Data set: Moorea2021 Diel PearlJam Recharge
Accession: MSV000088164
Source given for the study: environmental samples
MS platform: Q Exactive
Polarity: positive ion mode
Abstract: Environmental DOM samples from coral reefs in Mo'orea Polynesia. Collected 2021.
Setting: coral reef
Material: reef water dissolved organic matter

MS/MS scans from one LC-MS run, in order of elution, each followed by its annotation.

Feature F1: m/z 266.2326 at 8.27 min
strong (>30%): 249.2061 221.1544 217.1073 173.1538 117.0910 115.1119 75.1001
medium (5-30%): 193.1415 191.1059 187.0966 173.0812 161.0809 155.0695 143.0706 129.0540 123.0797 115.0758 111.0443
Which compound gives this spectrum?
Ion C13H32NO4+, likely [M+NH4]+ of C13H28O4; structure open.
Assigned peaks: m/z 249.2061 C13H29O4+; m/z 173.1538 C10H21O2+; m/z 123.0797 C8H11O+; m/z 117.0910 C6H13O2+; m/z 115.1119 C7H15O+; m/z 115.0758 C6H11O2+

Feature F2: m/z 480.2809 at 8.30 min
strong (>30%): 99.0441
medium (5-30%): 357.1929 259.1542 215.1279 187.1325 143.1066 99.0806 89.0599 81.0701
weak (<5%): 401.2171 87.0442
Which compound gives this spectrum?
Ion C22H42NO10+, likely [M+NH4]+ of C22H38O10; structure open.
Assigned peaks: m/z 401.2171 C20H33O8+; m/z 259.1542 C13H23O5+; m/z 215.1279 C11H19O4+; m/z 187.1325 C10H19O3+; m/z 143.1066 C8H15O2+; m/z 99.0806 C6H11O+; m/z 99.0441 C5H7O2+; m/z 89.0599 C4H9O2+; m/z 87.0442 C4H7O2+; m/z 81.0701 C6H9+

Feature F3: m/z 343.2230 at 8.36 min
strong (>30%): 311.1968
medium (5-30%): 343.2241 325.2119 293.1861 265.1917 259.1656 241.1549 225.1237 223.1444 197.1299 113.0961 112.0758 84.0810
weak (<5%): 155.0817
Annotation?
Ion C17H31N2O5+, likely [M+H]+ of C17H30N2O5; structure open. Likely class: Carboxylic acids and derivatives.
Assigned peaks: m/z 343.2241 precursor; m/z 325.2119 C17H29N2O4+; m/z 311.1968 C16H27N2O4+; m/z 293.1861 C16H25N2O3+; m/z 265.1917 C15H25N2O2+; m/z 259.1656 C12H23N2O4+; m/z 241.1549 C12H21N2O3+; m/z 225.1237 C11H17N2O3+; m/z 223.1444 C12H19N2O2+; m/z 113.0961 C7H13O+; m/z 112.0758 C6H10NO+; m/z 84.0810 C5H10N+

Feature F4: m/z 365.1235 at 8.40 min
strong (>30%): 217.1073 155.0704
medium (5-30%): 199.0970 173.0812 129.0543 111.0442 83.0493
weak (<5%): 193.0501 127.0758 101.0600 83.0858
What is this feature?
Ion formula probably C18H21O8+.
Assigned peaks: m/z 217.1073 C10H17O5+; m/z 199.0970 C10H15O4+; m/z 173.0812 C8H13O4+; m/z 155.0704 C8H11O3+; m/z 129.0543 C6H9O3+; m/z 111.0442 C6H7O2+; m/z 83.0493 C5H7O+

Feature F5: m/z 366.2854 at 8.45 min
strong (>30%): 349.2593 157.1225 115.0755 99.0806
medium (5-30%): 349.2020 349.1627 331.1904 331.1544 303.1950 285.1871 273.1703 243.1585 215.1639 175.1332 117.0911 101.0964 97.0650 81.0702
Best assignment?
Ion C18H40NO6+, likely [M+NH4]+ of C18H36O6; structure open.
Assigned peaks: m/z 349.2593 C18H37O6+; m/z 175.1332 C9H19O3+; m/z 157.1225 C9H17O2+; m/z 117.0911 C6H13O2+; m/z 115.0755 C6H11O2+; m/z 101.0964 C6H13O+; m/z 99.0806 C6H11O+; m/z 97.0650 C6H9O+; m/z 81.0702 C6H9+

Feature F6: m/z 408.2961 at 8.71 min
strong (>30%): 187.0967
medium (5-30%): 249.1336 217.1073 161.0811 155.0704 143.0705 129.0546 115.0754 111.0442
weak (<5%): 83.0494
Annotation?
Ion C20H42NO7+, likely [M+NH4]+ of C20H38O7; structure open.
Assigned peaks: m/z 249.1336 C11H21O6+; m/z 217.1073 C10H17O5+; m/z 187.0967 C9H15O4+; m/z 161.0811 C7H13O4+; m/z 155.0704 C8H11O3+; m/z 143.0705 C7H11O3+; m/z 129.0546 C6H9O3+; m/z 115.0754 C6H11O2+; m/z 111.0442 C6H7O2+; m/z 83.0494 C5H7O+

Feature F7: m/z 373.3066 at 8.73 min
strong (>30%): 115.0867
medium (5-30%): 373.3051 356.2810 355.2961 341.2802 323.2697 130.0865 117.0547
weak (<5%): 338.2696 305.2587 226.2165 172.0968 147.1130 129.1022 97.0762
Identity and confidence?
Ion C20H41N2O4+, likely [M+H]+ of C20H40N2O4; structure open. Likely class: Carboxylic acids and derivatives.
Ranked candidates for C20H40N2O4 [M+H]+: 6% CCCCCCCCCCCCC(O)CC(=O)NC(CCCN)C(=O)O (in silico); 94% none of these
Assigned peaks: m/z 373.3051 precursor; m/z 355.2961 C20H39N2O3+; m/z 341.2802 C19H37N2O3+; m/z 323.2697 C19H35N2O2+; m/z 226.2165 C14H28NO+; m/z 130.0865 C6H12NO2+; m/z 117.0547 C5H9O3+; m/z 115.0867 C5H11N2O+; m/z 97.0762 C5H9N2+

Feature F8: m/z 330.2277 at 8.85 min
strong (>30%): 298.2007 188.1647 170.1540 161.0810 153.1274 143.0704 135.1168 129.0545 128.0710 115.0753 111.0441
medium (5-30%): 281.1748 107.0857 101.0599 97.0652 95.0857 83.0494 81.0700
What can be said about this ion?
The ion is C17H32NO5+.
Assigned peaks: m/z 298.2007 C16H28NO4+; m/z 281.1748 C16H25O4+; m/z 188.1647 C10H22NO2+; m/z 170.1540 C10H20NO+; m/z 161.0810 C7H13O4+; m/z 153.1274 C10H17O+; m/z 143.0704 C7H11O3+; m/z 135.1168 C10H15+; m/z 129.0545 C6H9O3+; m/z 115.0753 C6H11O2+; m/z 111.0441 C6H7O2+; m/z 107.0857 C8H11+; m/z 101.0599 C5H9O2+; m/z 97.0652 C6H9O+; m/z 95.0857 C7H11+; m/z 83.0494 C5H7O+; m/z 81.0700 C6H9+

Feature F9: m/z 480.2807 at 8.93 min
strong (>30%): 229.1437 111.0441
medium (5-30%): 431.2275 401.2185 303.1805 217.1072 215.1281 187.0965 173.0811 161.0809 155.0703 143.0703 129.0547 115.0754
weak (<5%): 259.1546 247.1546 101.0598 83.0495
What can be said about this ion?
Ion C22H42NO10+, likely [M+NH4]+ of C22H38O10; structure open.
Assigned peaks: m/z 431.2275 C21H35O9+; m/z 401.2185 C20H33O8+; m/z 303.1805 C15H27O6+; m/z 247.1546 C12H23O5+; m/z 229.1437 C12H21O4+; m/z 217.1072 C10H17O5+; m/z 215.1281 C11H19O4+; m/z 187.0965 C9H15O4+; m/z 173.0811 C8H13O4+; m/z 161.0809 C7H13O4+; m/z 155.0703 C8H11O3+; m/z 143.0703 C7H11O3+; m/z 129.0547 C6H9O3+; m/z 115.0754 C6H11O2+; m/z 111.0441 C6H7O2+; m/z 83.0495 C5H7O+

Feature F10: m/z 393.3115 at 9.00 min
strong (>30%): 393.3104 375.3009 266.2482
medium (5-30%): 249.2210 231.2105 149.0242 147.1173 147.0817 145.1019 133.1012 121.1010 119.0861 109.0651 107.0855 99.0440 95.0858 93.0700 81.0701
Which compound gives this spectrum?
The ion is C23H41N2O3+.
Assigned peaks: m/z 393.3104 precursor; m/z 375.3009 C23H39N2O2+; m/z 266.2482 C17H32NO+; m/z 249.2210 C17H29O+; m/z 231.2105 C17H27+; m/z 149.0242 C8H5O3+; m/z 147.1173 C11H15+; m/z 145.1019 C11H13+; m/z 133.1012 C10H13+; m/z 121.1010 C9H13+; m/z 119.0861 C9H11+; m/z 109.0651 C7H9O+; m/z 107.0855 C8H11+; m/z 99.0440 C5H7O2+; m/z 95.0858 C7H11+; m/z 93.0700 C7H9+; m/z 81.0701 C6H9+

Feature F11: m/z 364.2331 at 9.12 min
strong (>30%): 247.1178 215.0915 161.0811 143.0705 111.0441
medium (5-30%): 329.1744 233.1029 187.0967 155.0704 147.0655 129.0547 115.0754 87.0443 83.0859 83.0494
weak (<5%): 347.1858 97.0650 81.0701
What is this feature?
Ion C17H34NO7+, likely [M+NH4]+ of C17H30O7; structure open.
Assigned peaks: m/z 247.1178 C11H19O6+; m/z 233.1029 C10H17O6+; m/z 187.0967 C9H15O4+; m/z 161.0811 C7H13O4+; m/z 155.0704 C8H11O3+; m/z 147.0655 C6H11O4+; m/z 143.0705 C7H11O3+; m/z 129.0547 C6H9O3+; m/z 115.0754 C6H11O2+; m/z 111.0441 C6H7O2+; m/z 97.0650 C6H9O+; m/z 87.0443 C4H7O2+; m/z 83.0859 C6H11+; m/z 83.0494 C5H7O+; m/z 81.0701 C6H9+

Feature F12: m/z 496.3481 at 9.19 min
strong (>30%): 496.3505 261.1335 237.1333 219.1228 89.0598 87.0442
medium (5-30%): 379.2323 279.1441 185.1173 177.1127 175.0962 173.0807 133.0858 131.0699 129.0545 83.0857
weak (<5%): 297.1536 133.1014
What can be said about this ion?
Ion C24H50NO9+, likely [M+NH4]+ of C24H46O9; structure open.
Assigned peaks: m/z 496.3505 precursor; m/z 379.2323 C18H35O8+; m/z 279.1441 C12H23O7+; m/z 261.1335 C12H21O6+; m/z 237.1333 C10H21O6+; m/z 219.1228 C10H19O5+; m/z 185.1173 C10H17O3+; m/z 177.1127 C8H17O4+; m/z 175.0962 C8H15O4+; m/z 173.0807 C8H13O4+; m/z 133.0858 C6H13O3+; m/z 131.0699 C6H11O3+; m/z 129.0545 C6H9O3+; m/z 89.0598 C4H9O2+; m/z 87.0442 C4H7O2+; m/z 83.0857 C6H11+

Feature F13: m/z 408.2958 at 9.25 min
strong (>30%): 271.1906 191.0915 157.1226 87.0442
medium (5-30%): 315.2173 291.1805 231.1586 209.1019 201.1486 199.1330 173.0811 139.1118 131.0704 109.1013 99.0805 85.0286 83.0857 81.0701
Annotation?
Ion C20H42NO7+, likely [M+NH4]+ of C20H38O7; structure open.
Assigned peaks: m/z 315.2173 C17H31O5+; m/z 291.1805 C14H27O6+; m/z 231.1586 C12H23O4+; m/z 209.1019 C8H17O6+; m/z 201.1486 C11H21O3+; m/z 199.1330 C11H19O3+; m/z 191.0915 C8H15O5+; m/z 173.0811 C8H13O4+; m/z 157.1226 C9H17O2+; m/z 139.1118 C9H15O+; m/z 131.0704 C6H11O3+; m/z 109.1013 C8H13+; m/z 99.0805 C6H11O+; m/z 87.0442 C4H7O2+; m/z 85.0286 C4H5O2+; m/z 83.0857 C6H11+; m/z 81.0701 C6H9+

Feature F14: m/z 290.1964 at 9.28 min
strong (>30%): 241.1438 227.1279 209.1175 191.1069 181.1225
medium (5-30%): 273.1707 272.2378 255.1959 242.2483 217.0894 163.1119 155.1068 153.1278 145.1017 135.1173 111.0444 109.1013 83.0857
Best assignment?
The ion is C14H28NO5+.
Assigned peaks: m/z 273.1707 C14H25O5+; m/z 241.1438 C13H21O4+; m/z 227.1279 C12H19O4+; m/z 209.1175 C12H17O3+; m/z 191.1069 C12H15O2+; m/z 181.1225 C11H17O2+; m/z 163.1119 C11H15O+; m/z 155.1068 C9H15O2+; m/z 153.1278 C10H17O+; m/z 145.1017 C11H13+; m/z 135.1173 C10H15+; m/z 111.0444 C6H7O2+; m/z 109.1013 C8H13+; m/z 83.0857 C6H11+

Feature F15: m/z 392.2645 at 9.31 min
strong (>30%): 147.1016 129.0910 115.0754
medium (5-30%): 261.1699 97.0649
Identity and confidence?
Ion C19H38NO7+, likely [M+NH4]+ of C19H34O7; structure open.
Assigned peaks: m/z 261.1699 C13H25O5+; m/z 147.1016 C7H15O3+; m/z 129.0910 C7H13O2+; m/z 115.0754 C6H11O2+; m/z 97.0649 C6H9O+

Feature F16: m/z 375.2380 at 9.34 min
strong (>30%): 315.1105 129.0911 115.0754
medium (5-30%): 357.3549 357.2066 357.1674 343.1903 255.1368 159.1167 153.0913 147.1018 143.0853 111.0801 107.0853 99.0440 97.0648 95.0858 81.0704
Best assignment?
The ion is C19H35O7+. This ion alone may not settle the call.
Assigned peaks: m/z 159.1167 C12H15+; m/z 153.0913 C9H13O2+; m/z 147.1018 C7H15O3+; m/z 143.0853 C11H11+; m/z 129.0911 C7H13O2+; m/z 115.0754 C6H11O2+; m/z 111.0801 C7H11O+; m/z 107.0853 C8H11+; m/z 99.0440 C5H7O2+; m/z 97.0648 C6H9O+; m/z 95.0858 C7H11+; m/z 81.0704 C6H9+

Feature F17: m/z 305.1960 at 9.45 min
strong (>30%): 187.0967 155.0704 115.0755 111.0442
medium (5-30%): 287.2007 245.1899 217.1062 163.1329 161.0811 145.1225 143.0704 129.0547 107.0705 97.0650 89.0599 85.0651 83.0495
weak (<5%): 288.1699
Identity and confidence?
Ion C15H29O6+, likely [M+H]+ of C15H28O6; structure open. Likely class: Fatty Acyls.
Assigned peaks: m/z 187.0967 C9H15O4+; m/z 163.1329 C8H19O3+; m/z 161.0811 C7H13O4+; m/z 155.0704 C8H11O3+; m/z 145.1225 C8H17O2+; m/z 143.0704 C7H11O3+; m/z 129.0547 C6H9O3+; m/z 115.0755 C6H11O2+; m/z 111.0442 C6H7O2+; m/z 107.0705 C4H11O3+; m/z 97.0650 C6H9O+; m/z 89.0599 C4H9O2+; m/z 85.0651 C5H9O+; m/z 83.0495 C5H7O+

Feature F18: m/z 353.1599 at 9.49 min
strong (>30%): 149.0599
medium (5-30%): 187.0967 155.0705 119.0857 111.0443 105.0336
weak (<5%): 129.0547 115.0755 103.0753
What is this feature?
Ion C18H25O7+, likely [M+H]+ of C18H24O7; structure open. Likely class: Benzene and substituted derivatives.
Assigned peaks: m/z 187.0967 C9H15O4+; m/z 155.0705 C8H11O3+; m/z 149.0599 C9H9O2+; m/z 119.0857 C9H11+; m/z 115.0755 C6H11O2+; m/z 111.0443 C6H7O2+; m/z 105.0336 C7H5O+

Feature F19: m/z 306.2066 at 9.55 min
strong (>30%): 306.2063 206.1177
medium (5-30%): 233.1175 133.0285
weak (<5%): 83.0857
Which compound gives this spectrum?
The ion is C18H28NO3+.
Assigned peaks: m/z 306.2063 precursor; m/z 233.1175 C14H17O3+; m/z 206.1177 C12H16NO2+; m/z 133.0285 C8H5O2+; m/z 83.0857 C6H11+

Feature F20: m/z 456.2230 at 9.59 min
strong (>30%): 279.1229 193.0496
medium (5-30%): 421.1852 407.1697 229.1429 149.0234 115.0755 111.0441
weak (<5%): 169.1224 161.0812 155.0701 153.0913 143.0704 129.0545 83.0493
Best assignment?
Ion C22H34NO9+, likely [M+NH4]+ of C22H30O9; structure open.
Assigned peaks: m/z 421.1852 C22H29O8+; m/z 407.1697 C21H27O8+; m/z 279.1229 C15H19O5+; m/z 229.1429 C12H21O4+; m/z 193.0496 C10H9O4+; m/z 155.0701 C8H11O3+; m/z 149.0234 C8H5O3+; m/z 143.0704 C7H11O3+; m/z 129.0545 C6H9O3+; m/z 115.0755 C6H11O2+; m/z 111.0441 C6H7O2+

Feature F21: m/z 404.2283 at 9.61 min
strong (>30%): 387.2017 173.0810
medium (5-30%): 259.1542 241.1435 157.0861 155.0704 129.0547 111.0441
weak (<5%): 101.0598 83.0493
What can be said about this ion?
Ion C19H34NO8+, likely [M+NH4]+ of C19H30O8; structure open.
Ranked candidates for C19H30O8 [M+NH4]+: 43% CC1(C)COC(=O)CCCCC(=O)OCCOC(=O)CCCCC(=O)OC1; 57% none of these
Assigned peaks: m/z 387.2017 C19H31O8+; m/z 259.1542 C13H23O5+; m/z 241.1435 C13H21O4+; m/z 173.0810 C8H13O4+; m/z 157.0861 C8H13O3+; m/z 155.0704 C8H11O3+; m/z 129.0547 C6H9O3+; m/z 111.0441 C6H7O2+; m/z 101.0598 C5H9O2+

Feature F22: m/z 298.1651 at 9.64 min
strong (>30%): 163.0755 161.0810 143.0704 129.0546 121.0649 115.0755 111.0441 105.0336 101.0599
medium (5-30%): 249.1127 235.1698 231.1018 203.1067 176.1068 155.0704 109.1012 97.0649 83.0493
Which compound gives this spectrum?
The ion is C15H24NO5+.
Assigned peaks: m/z 249.1127 C14H17O4+; m/z 231.1018 C14H15O3+; m/z 203.1067 C13H15O2+; m/z 176.1068 C11H14NO+; m/z 163.0755 C10H11O2+; m/z 161.0810 C7H13O4+; m/z 155.0704 C8H11O3+; m/z 143.0704 C7H11O3+; m/z 129.0546 C6H9O3+; m/z 121.0649 C8H9O+; m/z 115.0755 C6H11O2+; m/z 111.0441 C6H7O2+; m/z 109.1012 C8H13+; m/z 105.0336 C7H5O+; m/z 101.0599 C5H9O2+; m/z 97.0649 C6H9O+; m/z 83.0493 C5H7O+

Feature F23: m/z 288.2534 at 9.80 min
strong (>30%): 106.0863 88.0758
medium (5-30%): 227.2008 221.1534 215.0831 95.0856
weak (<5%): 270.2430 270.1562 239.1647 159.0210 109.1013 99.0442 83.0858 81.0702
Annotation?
Ion C16H34NO3+, likely [M+H]+ of C16H33NO3; structure open.
Ranked candidates for C16H33NO3 [M+H]+: 49% Lauryl diethanolamide, CCCCCCCCCCCC(=O)N(CCO)CCO; 51% none of these
Assigned peaks: m/z 270.2430 C16H32NO2+; m/z 227.2008 C14H27O2+; m/z 106.0863 C4H12NO2+; m/z 99.0442 C5H7O2+; m/z 95.0856 C7H11+; m/z 88.0758 C4H10NO+

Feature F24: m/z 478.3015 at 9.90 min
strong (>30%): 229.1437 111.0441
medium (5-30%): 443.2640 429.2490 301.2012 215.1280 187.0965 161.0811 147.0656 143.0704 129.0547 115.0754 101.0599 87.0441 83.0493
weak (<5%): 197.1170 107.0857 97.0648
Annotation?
Ion C23H44NO9+, likely [M+NH4]+ of C23H40O9; structure open.
Assigned peaks: m/z 443.2640 C23H39O8+; m/z 429.2490 C22H37O8+; m/z 301.2012 C16H29O5+; m/z 229.1437 C12H21O4+; m/z 215.1280 C11H19O4+; m/z 197.1170 C11H17O3+; m/z 187.0965 C9H15O4+; m/z 161.0811 C7H13O4+; m/z 147.0656 C6H11O4+; m/z 143.0704 C7H11O3+; m/z 129.0547 C6H9O3+; m/z 115.0754 C6H11O2+; m/z 111.0441 C6H7O2+; m/z 107.0857 C8H11+; m/z 101.0599 C5H9O2+; m/z 97.0648 C6H9O+; m/z 87.0441 C4H7O2+; m/z 83.0493 C5H7O+

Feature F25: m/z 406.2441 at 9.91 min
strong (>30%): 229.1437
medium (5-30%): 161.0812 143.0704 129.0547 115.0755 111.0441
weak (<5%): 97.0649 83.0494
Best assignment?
Ion C19H36NO8+, likely [M+NH4]+ of C19H32O8; structure open.
Assigned peaks: m/z 229.1437 C12H21O4+; m/z 161.0812 C7H13O4+; m/z 143.0704 C7H11O3+; m/z 129.0547 C6H9O3+; m/z 115.0755 C6H11O2+; m/z 111.0441 C6H7O2+; m/z 83.0494 C5H7O+

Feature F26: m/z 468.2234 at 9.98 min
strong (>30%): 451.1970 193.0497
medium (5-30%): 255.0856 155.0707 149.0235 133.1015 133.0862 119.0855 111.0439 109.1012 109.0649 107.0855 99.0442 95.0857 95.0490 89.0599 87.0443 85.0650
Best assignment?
Ion formula probably C23H34NO9+.
Assigned peaks: m/z 451.1970 C23H31O9+; m/z 255.0856 C12H15O6+; m/z 193.0497 C10H9O4+; m/z 155.0707 C8H11O3+; m/z 149.0235 C8H5O3+; m/z 133.1015 C10H13+; m/z 133.0862 C6H13O3+; m/z 119.0855 C9H11+; m/z 111.0439 C6H7O2+; m/z 109.1012 C8H13+; m/z 109.0649 C7H9O+; m/z 107.0855 C8H11+; m/z 99.0442 C5H7O2+; m/z 95.0857 C7H11+; m/z 95.0490 C6H7O+; m/z 89.0599 C4H9O2+; m/z 87.0443 C4H7O2+; m/z 85.0650 C5H9O+

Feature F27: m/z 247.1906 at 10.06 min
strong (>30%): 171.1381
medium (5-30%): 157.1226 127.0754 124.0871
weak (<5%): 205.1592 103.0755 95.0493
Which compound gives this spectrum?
Ion C13H27O4+, likely [M+H]+ of C13H26O4; structure open.
Assigned peaks: m/z 171.1381 C10H19O2+; m/z 157.1226 C9H17O2+; m/z 127.0754 C7H11O2+

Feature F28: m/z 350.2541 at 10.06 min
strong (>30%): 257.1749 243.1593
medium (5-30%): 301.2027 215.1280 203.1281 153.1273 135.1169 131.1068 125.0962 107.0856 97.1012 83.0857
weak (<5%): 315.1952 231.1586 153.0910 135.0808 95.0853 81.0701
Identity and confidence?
Ion C17H36NO6+, likely [M+NH4]+ of C17H32O6; structure open.
Assigned peaks: m/z 257.1749 C14H25O4+; m/z 231.1586 C12H23O4+; m/z 203.1281 C10H19O4+; m/z 153.1273 C10H17O+; m/z 153.0910 C9H13O2+; m/z 135.1169 C10H15+; m/z 135.0808 C9H11O+; m/z 131.1068 C7H15O2+; m/z 125.0962 C8H13O+; m/z 107.0856 C8H11+; m/z 97.1012 C7H13+; m/z 95.0853 C7H11+; m/z 83.0857 C6H11+; m/z 81.0701 C6H9+

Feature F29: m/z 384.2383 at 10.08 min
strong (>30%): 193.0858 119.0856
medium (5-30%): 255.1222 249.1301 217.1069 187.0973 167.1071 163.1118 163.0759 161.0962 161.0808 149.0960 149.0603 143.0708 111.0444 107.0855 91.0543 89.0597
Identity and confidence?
Ion C20H34NO6+, likely [M+NH4]+ of C20H30O6; structure open.
Assigned peaks: m/z 255.1222 C13H19O5+; m/z 217.1069 C10H17O5+; m/z 193.0858 C11H13O3+; m/z 187.0973 C9H15O4+; m/z 167.1071 C10H15O2+; m/z 163.1118 C11H15O+; m/z 163.0759 C10H11O2+; m/z 161.0962 C11H13O+; m/z 161.0808 C7H13O4+; m/z 149.0960 C10H13O+; m/z 149.0603 C9H9O2+; m/z 143.0708 C7H11O3+; m/z 119.0856 C9H11+; m/z 111.0444 C6H7O2+; m/z 107.0855 C8H11+; m/z 91.0543 C7H7+; m/z 89.0597 C4H9O2+
